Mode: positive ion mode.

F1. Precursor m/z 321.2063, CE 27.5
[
55.0552|15 (C4H7+)
67.0551|12 (C5H7+)
79.0550|11 (C6H7+)
81.0707|17 (C6H9+)
83.0500|33 (C5H7O+)
91.0549|18 (C7H7+)
93.0705|25 (C7H9+)
95.0862|9 (C7H11+)
105.0705|9 (C8H9+)
119.0860|11 (C9H11+)
121.0652|19 (C8H9O+)
123.0805|6 (C8H11O+)
131.0856|8 (C10H11+)
133.1014|6 (C10H13+)
147.0807|12 (C10H11O+)
149.0600|40 (C9H9O2+)
177.0912|6 (C11H13O2+)
243.1742|10 (C17H23O+ (C2H6O3 lost))
261.1855|6 (C17H25O2+ (C2H4O2 lost))
271.1696|21 (C18H23O2+ (CH6O2 lost))
289.1800|100 (C18H25O3+ (CH4O lost))
321.2051|11 (C19H29O4+ precursor)
]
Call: Ion formula C19H29O4+; adduct and structure open. (p = 1.00).
Possible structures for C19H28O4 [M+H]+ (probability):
- CCC(=O)C=CC1=C(CCCCCCCC(=O)OC)C(=O)CC1, p=11%
- CCC1=C(C=CC(=O)CCCCCCCC(=O)OC)CCC1=O, p=8%
- something else, p=81%

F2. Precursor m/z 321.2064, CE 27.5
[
55.0551|39 (C4H7+)
67.0551|47 (C5H7+)
79.0550|45 (C6H7+)
81.0706|50 (C6H9+)
83.0499|36 (C5H7O+)
91.0549|71 (C7H7+)
93.0705|100 (C7H9+)
95.0497|25 (C6H7O+)
95.0860|24 (C7H11+)
105.0704|36 (C8H9+)
107.0495|32 (C7H7O+)
107.0860|27 (C8H11+)
119.0859|28 (C9H11+)
121.0651|92 (C8H9O+)
125.0964|20 (C8H13O+)
131.0858|26 (C10H11+)
133.0649|19 (C9H9O+)
135.0807|24 (C9H11O+)
163.0756|23 (C10H11O2+)
271.1693|26 (C18H23O2+ (CH6O2 lost))
289.1799|85 (C18H25O3+ (CH4O lost))
321.2065|53 (C19H29O4+ precursor)
]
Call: Ion formula C19H29O4+; adduct and structure open. (p = 1.00).

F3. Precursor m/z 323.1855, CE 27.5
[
55.0551|20 (C4H7+)
67.0551|23 (C5H7+)
79.0550|31 (C6H7+)
81.0706|67 (C6H9+)
83.0862|11 (C6H11+)
91.0548|17 (C7H7+)
93.0705|26 (C7H9+)
95.0861|13 (C7H11+)
97.1018|16 (C7H13+)
107.0860|13 (C8H11+)
109.0652|43 (C7H9O+)
109.1016|18 (C8H13+)
119.0860|10 (C9H11+)
121.1014|9 (C9H13+)
123.0807|21 (C8H11O+)
125.0964|13 (C8H13O+)
135.0806|18 (C9H11O+)
149.0599|100 (C9H9O2+)
173.1175|24 (C9H17O3+)
287.1647|12 (C18H23O3+ (2 H2O lost))
305.1752|31 (C18H25O4+ (H2O lost))
323.1851|11 (C18H27O5+ precursor)
]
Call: Ion formula C18H27O5+; adduct and structure open. (p = 0.98).

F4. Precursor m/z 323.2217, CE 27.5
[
55.0187|26 (C3H3O+)
67.0551|28 (C5H7+)
79.0549|22 (C6H7+)
81.0706|33 (C6H9+)
83.0498|44 (C5H7O+)
91.0548|28 (C7H7+)
93.0704|41 (C7H9+)
95.0861|33 (C7H11+)
99.0446|36 (C5H7O2+)
105.0704|19 (C8H9+)
107.0496|21 (C7H7O+)
107.0860|24 (C8H11+)
111.0445|100 (C6H7O2+)
119.0859|20 (C9H11+)
133.1012|25 (C10H13+)
149.0963|25 (C10H13O+)
153.0913|21 (C9H13O2+)
175.1119|47 (C12H15O+)
193.1226|35 (C12H17O2+)
273.1854|27 (C18H25O2+ (CH6O2 lost))
291.1953|59 (C18H27O3+ (CH4O lost))
305.2109|26 (C19H29O3+ (H2O lost))
]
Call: Likely formula C19H30O4 ([M+H]+, ion C19H31O4+). (p = 0.85).

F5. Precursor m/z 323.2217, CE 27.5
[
55.0551|18 (C4H7+)
67.0551|11 (C5H7+)
69.0342|4 (C4H5O+)
69.0707|13 (C5H9+)
79.0550|12 (C6H7+)
81.0706|12 (C6H9+)
83.0862|8 (C6H11+)
91.0549|8 (C7H7+)
93.0705|9 (C7H9+)
95.0861|5 (C7H11+)
97.1018|16 (C7H13+)
105.0704|6 (C8H9+)
107.0860|9 (C8H11+)
119.0860|7 (C9H11+)
125.0964|15 (C8H13O+)
131.0858|4 (C10H11+)
135.0805|5 (C9H11O+)
203.1281|7 (C10H19O4+)
223.1331|13 (C13H19O3+)
273.1856|7 (C18H25O2+ (CH6O2 lost))
291.1956|100 (C18H27O3+ (CH4O lost))
305.2108|20
]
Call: Ion formula C19H31O4+; adduct and structure open. (p = 1.00).

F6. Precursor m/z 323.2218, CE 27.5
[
55.0552|23 (C4H7+)
57.0344|17 (C3H5O+)
67.0551|83 (C5H7+)
69.0708|17 (C5H9+)
79.0549|54 (C6H7+)
81.0342|18 (C5H5O+)
81.0706|70 (C6H9+)
91.0549|40 (C7H7+)
93.0705|47 (C7H9+)
95.0497|100 (C6H7O+)
95.0861|30 (C7H11+)
105.0704|33 (C8H9+)
107.0496|21 (C7H7O+)
107.0858|32 (C8H11+)
109.0652|70 (C7H9O+)
113.0601|30 (C6H9O2+)
119.0860|20 (C9H11+)
131.0859|22 (C10H11+)
135.0806|45 (C9H11O+)
273.1847|50 (C18H25O2+ (CH6O2 lost))
291.1954|33 (C18H27O3+ (CH4O lost))
305.2113|46 (C19H29O3+ (H2O lost))
]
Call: Ion formula C19H31O4+; adduct and structure open. (p = 1.00).

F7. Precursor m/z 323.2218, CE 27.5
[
57.0344|24 (C3H5O+)
67.0551|21 (C5H7+)
71.0501|4 (C4H7O+)
79.0550|9 (C6H7+)
81.0705|8 (C6H9+)
85.0655|25 (C5H9O+)
91.0550|7 (C7H7+)
93.0705|7 (C7H9+)
95.0498|32 (C6H7O+)
95.0862|4
105.0704|7 (C8H9+)
107.0858|6 (C8H11+)
109.0652|25 (C7H9O+)
113.0601|100 (C6H9O2+)
119.0860|4 (C9H11+)
131.0858|7 (C10H11+)
135.0806|19 (C9H11O+)
145.1010|4
161.0966|4
217.1590|8 (C15H21O+)
273.1855|15 (C18H25O2+ (CH6O2 lost))
291.1955|36 (C18H27O3+ (CH4O lost))
]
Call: Ion formula C19H31O4+; adduct and structure open. (p = 0.98).

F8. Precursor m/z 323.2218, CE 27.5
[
55.0552|71 (C4H7+)
57.0344|34 (C3H5O+)
67.0551|65 (C5H7+)
69.0707|28 (C5H9+)
79.0549|67 (C6H7+)
81.0705|100 (C6H9+)
91.0549|67 (C7H7+)
93.0704|84 (C7H9+)
95.0862|50 (C7H11+)
97.1018|36 (C7H13+)
105.0703|70 (C8H9+)
107.0859|32 (C8H11+)
109.0650|29 (C7H9O+)
117.0704|42 (C9H9+)
119.0860|61 (C9H11+)
125.0960|39 (C8H13O+)
131.0858|87 (C10H11+)
143.0858|43 (C11H11+)
145.1014|60 (C11H13+)
273.1845|93
291.1950|42
305.2111|61 (C19H29O3+ (H2O lost))
]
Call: Ion formula C19H31O4+; adduct and structure open. (p = 1.00).

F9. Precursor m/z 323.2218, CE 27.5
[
55.0188|37 (C3H3O+)
67.0551|59 (C5H7+)
79.0550|35 (C6H7+)
81.0342|38 (C5H5O+)
81.0706|67 (C6H9+)
83.0499|30 (C5H7O+)
91.0548|24 (C7H7+)
93.0705|52 (C7H9+)
95.0498|23 (C6H7O+)
95.0861|37 (C7H11+)
97.0655|23 (C6H9O+)
99.0446|22 (C5H7O2+)
107.0496|30 (C7H7O+)
109.0651|29 (C7H9O+)
111.0444|100 (C6H7O2+)
135.1173|27 (C10H15+)
159.1173|29 (C12H15+)
177.1279|23 (C12H17O+)
273.1853|28 (C18H25O2+ (CH6O2 lost))
291.1954|34 (C18H27O3+ (CH4O lost))
305.2112|74 (C19H29O3+ (H2O lost))
323.2221|40 (C19H31O4+ precursor)
]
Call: Ion formula C19H31O4+; adduct and structure open. (p = 1.00).

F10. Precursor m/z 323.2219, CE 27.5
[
55.0551|6 (C4H7+)
67.0551|26 (C5H7+)
69.0707|19 (C5H9+)
79.0549|13 (C6H7+)
81.0706|14 (C6H9+)
91.0548|11 (C7H7+)
93.0705|14 (C7H9+)
95.0497|13 (C6H7O+)
95.0861|10 (C7H11+)
99.0809|100 (C6H11O+)
105.0703|10 (C8H9+)
107.0859|9 (C8H11+)
109.0652|18 (C7H9O+)
119.0858|8 (C9H11+)
127.0756|6 (C7H11O2+)
131.0857|9 (C10H11+)
135.0806|10 (C9H11O+)
145.1013|6 (C11H13+)
217.1588|6 (C15H21O+)
273.1851|18 (C18H25O2+ (CH6O2 lost))
291.1955|20 (C18H27O3+ (CH4O lost))
305.2107|8
]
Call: Ion formula C19H31O4+; adduct and structure open. (p = 1.00).

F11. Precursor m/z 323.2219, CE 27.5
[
55.0552|33 (C4H7+)
57.0344|86 (C3H5O+)
67.0551|77 (C5H7+)
79.0550|68 (C6H7+)
81.0706|100 (C6H9+)
91.0548|76 (C7H7+)
93.0705|80 (C7H9+)
95.0861|77 (C7H11+)
105.0704|80 (C8H9+)
107.0860|56 (C8H11+)
109.1018|32 (C8H13+)
119.0858|41 (C9H11+)
121.1016|35 (C9H13+)
131.0858|50 (C10H11+)
133.1013|64 (C10H13+)
135.0807|34 (C9H11O+)
145.1014|39 (C11H13+)
151.1118|36 (C10H15O+)
217.1588|40 (C15H21O+)
273.1851|73 (C18H25O2+ (CH6O2 lost))
291.1953|49 (C18H27O3+ (CH4O lost))
305.2117|37 (C19H29O3+ (H2O lost))
]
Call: Ion formula C19H31O4+; adduct and structure open. (p = 1.00).

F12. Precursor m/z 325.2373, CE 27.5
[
55.0187|9 (C3H3O+)
55.0550|9 (C4H7+)
67.0550|17 (C5H7+)
69.0707|31 (C5H9+)
79.0550|17 (C6H7+)
81.0707|22 (C6H9+)
83.0498|15 (C5H7O+)
91.0550|11 (C7H7+)
93.0704|20 (C7H9+)
95.0498|41 (C6H7O+)
95.0861|14 (C7H11+)
105.0707|10 (C8H9+)
107.0859|12 (C8H11+)
111.0445|18 (C6H7O2+)
119.0856|9 (C9H11+)
121.1013|11 (C9H13+)
135.0808|9 (C9H11O+)
159.1171|9 (C12H15+)
237.1488|37 (C14H21O3+ (C5H12O lost))
275.2010|36 (C18H27O2+ (CH6O2 lost))
293.2112|100 (C18H29O3+ (CH4O lost))
307.2260|16
]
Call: Likely formula C19H32O4 ([M+H]+, ion C19H33O4+). (p = 0.84).

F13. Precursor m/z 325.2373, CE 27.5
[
55.0551|32 (C4H7+)
67.0551|79 (C5H7+)
69.0708|27 (C5H9+)
79.0549|48 (C6H7+)
81.0705|81 (C6H9+)
91.0549|44 (C7H7+)
93.0705|48 (C7H9+)
95.0498|21 (C6H7O+)
95.0860|56 (C7H11+)
97.0653|57 (C6H9O+)
97.1018|21 (C7H13+)
105.0703|53 (C8H9+)
107.0861|36 (C8H11+)
109.1016|43 (C8H13+)
119.0859|38 (C9H11+)
121.1015|24 (C9H13+)
131.0854|25 (C10H11+)
133.1013|45 (C10H13+)
145.1013|30 (C11H13+)
159.1172|22 (C12H15+)
275.2008|100 (C18H27O2+ (CH6O2 lost))
289.1799|36
]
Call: Ion formula C19H33O4+; adduct and structure open. (p = 1.00).

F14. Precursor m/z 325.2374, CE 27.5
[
55.0187|15 (C3H3O+)
55.0552|29 (C4H7+)
67.0551|43 (C5H7+)
69.0343|31 (C4H5O+)
69.0707|32 (C5H9+)
79.0551|39 (C6H7+)
81.0706|100 (C6H9+)
83.0862|18 (C6H11+)
91.0548|41 (C7H7+)
93.0707|36 (C7H9+)
95.0861|40 (C7H11+)
97.0655|23 (C6H9O+)
105.0704|33 (C8H9+)
107.0859|26 (C8H11+)
109.1018|22 (C8H13+)
119.0859|36 (C9H11+)
121.1017|25 (C9H13+)
131.0857|15 (C10H11+)
133.1015|33 (C10H13+)
147.1171|21 (C11H15+)
263.2016|31 (C17H27O2+ (C2H6O2 lost))
275.2008|75 (C18H27O2+ (CH6O2 lost))
]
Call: Ion formula C19H33O4+; adduct and structure open. (p = 1.00).

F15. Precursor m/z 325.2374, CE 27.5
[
55.0188|18 (C3H3O+)
55.0551|29 (C4H7+)
67.0550|54 (C5H7+)
69.0708|31 (C5H9+)
79.0549|38 (C6H7+)
81.0706|100 (C6H9+)
83.0862|20 (C6H11+)
91.0549|38 (C7H7+)
93.0706|45 (C7H9+)
95.0861|47 (C7H11+)
97.0653|23 (C6H9O+)
105.0704|42 (C8H9+)
107.0859|32 (C8H11+)
109.1016|24 (C8H13+)
119.0859|37 (C9H11+)
121.1015|20 (C9H13+)
131.0856|19 (C10H11+)
133.1014|41 (C10H13+)
147.1174|28 (C11H15+)
263.2004|41 (C17H27O2+ (C2H6O2 lost))
275.2007|62 (C18H27O2+ (CH6O2 lost))
307.2262|21
]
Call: Ion formula C19H33O4+; adduct and structure open. (p = 1.00).

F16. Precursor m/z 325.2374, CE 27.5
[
55.0551|38 (C4H7+)
67.0551|78 (C5H7+)
71.0863|54 (C5H11+)
79.0550|41 (C6H7+)
81.0706|49 (C6H9+)
91.0549|34 (C7H7+)
93.0705|48 (C7H9+)
95.0498|34 (C6H7O+)
95.0862|79 (C7H11+)
99.0811|35 (C6H11O+)
105.0704|28 (C8H9+)
107.0861|31 (C8H11+)
109.1017|46 (C8H13+)
119.0858|34 (C9H11+)
133.1015|23 (C10H13+)
139.1119|31 (C9H15O+)
151.1120|32 (C10H15O+)
155.1067|56 (C9H15O2+)
193.0498|22
275.2008|52 (C18H27O2+ (CH6O2 lost))
293.2110|100 (C18H29O3+ (CH4O lost))
307.2275|24 (C19H31O3+ (H2O lost))
]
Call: Ion formula C19H33O4+; adduct and structure open. (p = 1.00).

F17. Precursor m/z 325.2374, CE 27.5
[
55.0551|54 (C4H7+)
67.0551|94 (C5H7+)
69.0707|43 (C5H9+)
79.0549|51 (C6H7+)
81.0706|99 (C6H9+)
83.0862|35 (C6H11+)
91.0548|52 (C7H7+)
93.0704|65 (C7H9+)
95.0497|30 (C6H7O+)
95.0861|64 (C7H11+)
105.0703|55 (C8H9+)
107.0859|56 (C8H11+)
109.1015|49 (C8H13+)
119.0858|23 (C9H11+)
133.1013|77 (C10H13+)
145.1012|24 (C11H13+)
151.1118|74 (C10H15O+)
183.1382|35 (C11H19O2+)
247.2056|27 (C17H27O+ (C2H6O3 lost))
275.2006|100 (C18H27O2+ (CH6O2 lost))
293.2111|81 (C18H29O3+ (CH4O lost))
307.2267|57 (C19H31O3+ (H2O lost))
]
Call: Ion formula C19H33O4+; adduct and structure open. (p = 1.00).

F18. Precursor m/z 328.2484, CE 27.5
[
55.0552|38 (C4H7+)
67.0551|81 (C5H7+)
69.0707|30 (C5H9+)
79.0549|100 (C6H7+)
81.0706|56 (C6H9+)
83.0863|20 (C6H11+)
91.0548|41 (C7H7+)
93.0705|79 (C7H9+)
95.0497|24 (C6H7O+)
95.0862|53 (C7H11+)
98.9847|67
105.0704|31 (C8H9+)
107.0859|37 (C8H11+)
109.1016|43 (C8H13+)
119.0858|31 (C9H11+)
121.1015|53 (C9H13+)
125.0965|19 (C8H13O+)
133.1014|23 (C10H13+)
137.0962|20 (C9H13O+)
155.1067|16 (C9H15O2+)
173.1179|31 (C9H17O3+)
275.2012|30 (C18H27O2+ (2 H2O + NH3 lost))
]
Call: Likely formula C18H30O4 ([M+NH4]+, ion C18H34NO4+). (p = 0.95).

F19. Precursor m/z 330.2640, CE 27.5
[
55.0551|48 (C4H7+)
67.0551|21 (C5H7+)
69.0707|10 (C5H9+)
71.0863|10 (C5H11+)
79.0549|16 (C6H7+)
81.0706|18 (C6H9+)
83.0497|6 (C5H7O+)
83.0862|34 (C6H11+)
93.0705|11 (C7H9+)
95.0859|7 (C7H11+)
97.1018|71 (C7H13+)
98.9847|48
99.0809|13 (C6H11O+)
107.0861|21 (C8H11+)
109.1014|7 (C8H13+)
125.0964|58 (C8H13O+)
151.1118|8 (C10H15O+)
161.1329|6 (C12H17+)
171.1016|16 (C9H15O3+)
189.1123|100 (C9H17O4+)
277.2165|59 (C18H29O2+ (2 H2O + NH3 lost))
295.2268|14 (C18H31O3+ (H2O + NH3 lost))
]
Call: Likely formula C18H32O4 ([M+NH4]+, ion C18H36NO4+). Class: Fatty Acyls. (p = 0.97).

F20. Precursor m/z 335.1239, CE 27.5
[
67.0551|5 (C5H7+)
69.0707|99 (C5H9+)
97.0653|18 (C6H9O+)
122.0605|10 (C7H8NO+)
130.0653|11 (C9H8N+)
138.0550|5 (C7H8NO2+)
140.0704|7 (C7H10NO2+)
150.0551|100 (C8H8NO2+)
166.0501|34 (C8H8NO3+)
176.0345|10 (C9H6NO3+)
194.0453|6 (C9H8NO4+)
200.1074|6 (C13H14NO+)
202.1222|4 (C13H16NO+)
218.1176|15 (C13H16NO2+)
228.1029|10 (C14H14NO2+)
246.1128|15 (C14H16NO3+ (C2H3NO3 lost))
271.1077|9 (C15H15N2O3+ (CH2O2 + H2O lost))
287.1028|36 (C15H15N2O4+ (CH4O2 lost))
289.1176|7
299.1031|7 (C16H15N2O4+ (2 H2O lost))
317.1134|37 (C16H17N2O5+ (H2O lost))
335.1241|20 (C16H19N2O6+ precursor)
]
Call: Ion formula C16H19N2O6+; adduct and structure open. (p = 0.95).

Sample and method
Species named by the depositors: Calystegia hederacea
Instrument: Q Exactive
Title: Reference metabolome of Calystegia hederacea, several tissues, redundant spectra removed
